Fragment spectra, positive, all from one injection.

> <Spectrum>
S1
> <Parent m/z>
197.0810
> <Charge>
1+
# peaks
- 57.0338[27] [C3H5O+]
- 95.0491[87] [C6H7O+]
- 97.0284[69] [C5H5O2+]
- 123.0440[100] [C7H7O2+ (loss of C3H6O2)]
- 125.0233[47] [C6H5O3+ (loss of C4H8O)]
- 125.0597[23] [C7H9O2+ (loss of C3H4O2)]
- 142.0498[28]
- 153.0909[61] [C9H13O2+ (loss of CO2)]
- 181.0858[30]
- 197.0811[32] [precursor]
Call: Composition C10H13O4+; not identified further. RT = 135 s

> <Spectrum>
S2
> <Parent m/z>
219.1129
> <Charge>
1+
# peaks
- 84.0444[8] [C4H6NO+]
- 105.0699[7] [C8H9+]
- 132.0808[7] [C9H10N+ (loss of C3H5NO2)]
- 133.0648[7] [C9H9O+ (loss of C3H6N2O)]
- 143.0703[20]
- 159.0917[64] [C10H11N2+ (loss of C2H4O2)]
- 160.0756[100] [C10H10NO+ (loss of C2H5NO)]
- 177.1023[39] [C10H13N2O+ (loss of C2H2O)]
- 201.1024[30] [C12H13N2O+ (loss of H2O)]
- 219.1136[27] [precursor]
Call: C12H15N2O2+; most likely C12H14N2O2 as [M+H]+. No structure assigned. Class: Indoles and derivatives. RT = 137 s

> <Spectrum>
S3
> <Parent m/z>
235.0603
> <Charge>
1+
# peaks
- 123.0791[5]
- 175.0753[6]
- 189.0547[46] [C11H9O3+ (loss of CH2O2)]
- 189.0903[7]
- 191.0702[8] [C11H11O3+ (loss of CO2)]
- 193.0495[20] [C10H9O4+ (loss of C2H2O)]
- 217.0496[100] [C12H9O4+ (loss of H2O)]
- 217.0824[17]
- 218.0530[5]
- 235.0598[13] [precursor]
Call: C12H11O5+; most likely C12H10O5 as [M+H]+. No structure assigned. RT = 136 s.
Chance of each structure for C12H10O5 [M+H]+: Cc1cc(=O)c2c(CC(=O)O)cc(O)cc2o1 (0.12); Anhydrobrazilic Acid, COc1ccc2c(=O)c(CC(=O)O)coc2c1 (0.08); 6-acetyl-5,7-dihydroxy-2-methylchromen-4-one, CC(=O)c1c(O)cc2oc(C)cc(=O)c2c1O (0.04); something else (0.76)

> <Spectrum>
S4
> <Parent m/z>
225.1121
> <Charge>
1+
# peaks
- 112.0757[7]
- 133.0648[40] [C9H9O+ (loss of C3H8O3)]
- 135.0441[100] [C8H7O2+ (loss of C4H10O2)]
- 145.0648[15] [C10H9O+ (loss of C2H8O3)]
- 147.0805[6] [C10H11O+ (loss of C2H6O3)]
- 161.0961[21] [C11H13O+ (loss of CH2O2 + H2O)]
- 171.0804[18] [C12H11O+ (loss of 3 H2O)]
- 189.0910[13] [C12H13O2+ (loss of 2 H2O)]
- 207.1015[13] [C12H15O3+ (loss of H2O)]
- 208.1332[5]
Call: C12H17O4+; most likely C12H16O4 as [M+H]+. No structure assigned. RT = 137 s.
Chance of each structure for C12H16O4 [M+H]+: 1-(1,3-Dihydro-4-hydroxy-1-isobenzofuran, CC(O)C(O)CC1OCc2c(O)cccc21 (0.31); Vaccinol L, CC(O)C(O)CCc1cccc(O)c1C=O (0.12); Xylarinol B, CC(O)C1CC(O)c2cccc(O)c2CO1 (0.06); something else (0.51)

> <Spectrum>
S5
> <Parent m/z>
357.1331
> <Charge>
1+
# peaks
- 95.0492[8] [C6H7O+]
- 105.0699[14] [C8H9+]
- 133.0649[27] [C9H9O+]
- 135.0441[37] [C8H7O2+]
- 161.0597[100] [C10H9O2+]
- 244.0857[76]
- 263.0590[8]
- 281.0695[14]
- 299.0800[6]
- 357.1305[6] [precursor]
Call: Composition C20H21O6+; not identified further. RT = 136 s

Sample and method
Acquired on: Q Exactive
Preparation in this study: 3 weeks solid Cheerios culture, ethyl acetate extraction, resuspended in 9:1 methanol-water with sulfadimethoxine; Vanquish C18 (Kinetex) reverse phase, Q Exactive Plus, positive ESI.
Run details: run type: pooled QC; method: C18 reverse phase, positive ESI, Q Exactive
Dataset: Chemical and Genetic Fungal Diversity
Repository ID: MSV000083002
